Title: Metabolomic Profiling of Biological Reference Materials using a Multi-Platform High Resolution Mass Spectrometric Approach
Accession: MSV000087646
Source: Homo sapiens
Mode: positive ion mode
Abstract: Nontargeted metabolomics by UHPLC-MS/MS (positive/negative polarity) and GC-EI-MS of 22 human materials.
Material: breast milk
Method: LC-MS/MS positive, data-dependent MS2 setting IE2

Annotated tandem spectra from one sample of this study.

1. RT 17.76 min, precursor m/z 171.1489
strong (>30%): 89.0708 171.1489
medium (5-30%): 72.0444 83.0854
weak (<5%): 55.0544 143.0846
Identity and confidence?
Likely formula C9H18N2O ([M+H]+, ion C9H19N2O+).
Possible structures for C9H18N2O [M+H]+ (probability): 28% 3-Cyclohexyl-1,1-dimethylurea, CN(C)C(=O)NC1CCCCC1 | 72% something else
Fragment ions: 171.1489 precursor | 89.0708 C3H9N2O+ (C6H10 lost) | 83.0854 C6H11+ (C3H8N2O lost) | 72.0444 C3H6NO+ (C6H13N lost) | 55.0544 C4H7+

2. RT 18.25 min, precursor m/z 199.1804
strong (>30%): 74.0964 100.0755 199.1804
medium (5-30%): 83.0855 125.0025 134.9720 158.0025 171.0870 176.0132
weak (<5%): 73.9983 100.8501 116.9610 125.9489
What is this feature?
Likely formula C11H22N2O ([M+H]+, ion C11H23N2O+).
Possible structures for C11H22N2O [M+H]+ (probability): 51% 3-cyclohexyl-1,1-diethylurea, CCN(CC)C(=O)NC1CCCCC1 | 49% something else
Fragment ions: 199.1804 precursor | 100.0755 C5H10NO+ (C6H13N lost) | 83.0855 C6H11+ | 74.0964 C4H12N+

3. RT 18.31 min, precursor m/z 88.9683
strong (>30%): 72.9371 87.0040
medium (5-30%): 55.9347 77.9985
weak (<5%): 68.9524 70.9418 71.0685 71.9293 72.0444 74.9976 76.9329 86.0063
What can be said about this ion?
Unknown.
